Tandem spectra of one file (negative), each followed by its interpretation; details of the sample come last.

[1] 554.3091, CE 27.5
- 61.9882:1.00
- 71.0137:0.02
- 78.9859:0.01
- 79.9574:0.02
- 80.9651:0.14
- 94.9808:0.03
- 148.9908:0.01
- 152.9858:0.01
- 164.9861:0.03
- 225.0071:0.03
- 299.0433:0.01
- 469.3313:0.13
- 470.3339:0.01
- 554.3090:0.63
Not annotated.

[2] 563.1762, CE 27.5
- 93.0344:0.20 C6H5O-
- 121.0294:0.14 C7H5O2-
- 134.0372:0.52 C8H6O2-•
- 149.0243:0.21 C8H5O3-
- 150.0321:0.51 C8H6O3-•
- 165.0555:0.54 C9H9O3-
- 173.0452:0.58 C7H9O5-
- 178.0270:0.25 C9H6O4-•
- 193.0504:1.00 C10H9O4-
- 195.0660:0.37 C10H11O4-
- 282.0898:0.14 C17H14O4-•
- 341.1025:0.42
- 389.1239:0.29 C20H21O8-
- 563.1762:0.25 precursor
Likely formula C27H32O13 ([M-H]-, ion C27H31O13-). Confidence 1.00.

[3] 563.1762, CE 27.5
- 67.0188:0.05 C4H3O-
- 71.0137:0.03
- 93.0344:0.31 C6H5O-
- 111.0451:0.04 C6H7O2-
- 134.0373:0.04
- 137.0243:0.05 C7H5O3-
- 150.0321:0.05
- 155.0348:0.04 C7H7O4-
- 165.0554:0.05 C9H9O3-
- 173.0452:1.00 C7H9O5-
- 193.0502:0.07 C10H9O4-
- 195.0661:0.04
- 341.1024:0.04
- 563.1761:0.06 precursor
Likely formula C27H32O13 ([M-H]-, ion C27H31O13-). Confidence 0.99.

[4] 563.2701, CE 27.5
- 59.0137:1.00 C2H3O2-
- 61.9882:0.47
- 71.0137:0.53 C3H3O2-
- 73.0294:0.14 C3H5O2-
- 85.0294:0.24 C4H5O2-
- 89.0244:0.21 C3H5O3-
- 93.0346:0.13 C6H5O-
- 101.0243:0.27 C4H5O3-
- 113.0242:0.22 C5H5O3-
- 161.0456:0.13 C6H9O5-
- 371.2066:0.19
- 399.1653:0.14
- 461.2386:0.37
- 503.2489:0.66
The ion is C26H43O13-. Confidence 0.96.

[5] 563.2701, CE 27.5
- 59.0137:0.65 C2H3O2-
- 71.0137:0.58 C3H3O2-
- 73.0293:0.12 C3H5O2-
- 85.0294:0.16 C4H5O2-
- 89.0243:0.78 C3H5O3-
- 101.0243:0.52 C4H5O3-
- 113.0244:0.17 C5H5O3-
- 119.0348:0.15 C4H7O4-
- 131.0348:0.27 C5H7O4-
- 149.0453:1.00 C5H9O5-
- 161.0454:0.07 C6H9O5-
- 191.0558:0.15 C7H11O6-
- 311.0974:0.07
- 503.2486:0.13
The ion is C26H43O13-. Confidence 0.99.

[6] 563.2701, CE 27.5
- 59.0137:1.00 C2H3O2-
- 61.9882:0.27
- 71.0137:0.69 C3H3O2-
- 73.0294:0.15 C3H5O2-
- 85.0294:0.18 C4H5O2-
- 89.0243:0.65 C3H5O3-
- 101.0243:0.49 C4H5O3-
- 113.0243:0.24 C5H5O3-
- 131.0348:0.21 C5H7O4-
- 149.0453:0.59 C5H9O5-
- 161.0454:0.14 C6H9O5-
- 341.1387:0.23
- 371.2072:0.24 C19H31O7-
- 503.2491:0.67
The ion is C26H43O13-. Confidence 0.99.

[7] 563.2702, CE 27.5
- 59.0137:0.80 C2H3O2-
- 71.0137:0.63 C3H3O2-
- 73.0294:0.26 C3H5O2-
- 89.0243:0.89 C3H5O3-
- 99.0087:0.35 C4H3O3-
- 101.0243:0.51 C4H5O3-
- 119.0499:0.23 C8H7O-
- 145.0296:0.19 C9H5O2-
- 149.0453:1.00 C5H9O5-
- 161.0245:0.21 C9H5O3-
- 163.0398:0.32 C9H7O3-
- 268.0371:0.20
- 269.0450:0.96
- 503.2487:0.52
The ion is C26H43O13-. Confidence 0.99.

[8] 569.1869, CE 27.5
- 59.0136:0.14 C2H3O2-
- 61.9883:0.08
- 107.0866:0.10 C8H11-
- 134.0373:0.24 C8H6O2-•
- 139.0764:0.47 C8H11O2-
- 151.0763:0.23 C9H11O2-
- 160.0164:0.14
- 161.0243:0.22 C9H5O3-
- 175.0397:0.17 C10H7O3-
- 193.0504:0.22 C10H9O4-
- 213.0766:1.00 C10H13O5-
- 235.0604:0.10
- 393.1404:0.09 C16H25O11-
- 569.1842:0.39 precursor
Likely formula C26H34O14 ([M-H]-, ion C26H33O14-). Class: Prenol lipids. Confidence 0.97.

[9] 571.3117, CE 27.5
- 59.0137:1.00 C2H3O2-
- 61.9882:0.05
- 71.0137:0.32 C3H3O2-
- 73.0294:0.11 C3H5O2-
- 85.0295:0.14 C4H5O2-
- 89.0243:0.15 C3H5O3-
- 96.9600:0.10
- 101.0244:0.21 C4H5O3-
- 113.0244:0.13 C5H5O3-
- 161.0454:0.17 C6H9O5-
- 285.2066:0.13
- 437.2531:0.20
- 467.3005:0.13
- 485.3111:0.10
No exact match. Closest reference: a known compound, C=C1C(OC2OC(CO)C(O)C(O)C2O)CC2C(C)(C)C(O)CCC2(C)C1CCC(C)=CCOC(=O)CC(=O)O ([M-H]- 569.2967), shifted by +2.0157 (+H2). Ion C29H47O11-, neutral C29H48O11. The formula is firmer than the structure.

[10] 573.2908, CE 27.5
- 59.0138:0.45 C2H3O2-
- 71.0138:0.56 C3H3O2-
- 73.0294:0.22 C3H5O2-
- 85.0296:0.22 C4H5O2-
- 89.0244:0.50 C3H5O3-
- 99.0086:0.15 C4H3O3-
- 101.0244:0.40 C4H5O3-
- 113.0244:0.18 C5H5O3-
- 131.0350:0.10 C5H7O4-
- 149.0454:0.26 C5H9O5-
- 161.0453:0.12 C6H9O5-
- 381.2273:0.21
- 513.2701:1.00 C26H41O10- loss of C2H4O2
- 514.2761:0.11
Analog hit: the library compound | CC1(C)C2CC=C(COC3OC(COC4OCC(O)(CO)C4O)C(O)C(O)C3O)C1C2 | [M+CH3COO]- | delta +68.0626 | +C5H8. Ion C28H45O12-, neutral C26H42O10. Treat the relationship as a lead only.

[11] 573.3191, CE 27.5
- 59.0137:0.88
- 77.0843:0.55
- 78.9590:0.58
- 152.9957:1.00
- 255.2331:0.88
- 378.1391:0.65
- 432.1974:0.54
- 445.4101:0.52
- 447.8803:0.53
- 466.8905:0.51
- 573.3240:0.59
No confident match or formula.

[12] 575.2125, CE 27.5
- 59.0137:0.07 C2H3O2-
- 119.0501:1.00 C8H7O-
- 120.0528:0.03
- 161.0971:0.05 C11H13O-
- 163.0399:0.68 C9H7O3-
- 164.0435:0.02
- 187.1126:0.05 C13H15O-
- 189.0918:0.03
- 205.1234:0.03
- 249.1136:0.04
- 265.0719:0.03
- 325.0906:0.03
- 411.1643:0.07
- 575.2130:0.35 precursor
Likely formula C29H36O12 ([M-H]-, ion C29H35O12-). Confidence 0.96.

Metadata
Organism listed for the study: Osmanthus fragrans
Instrument: Q Exactive
Data set: Reference metabolome of Osmanthus fragrans, several tissues, redundant spectra removed
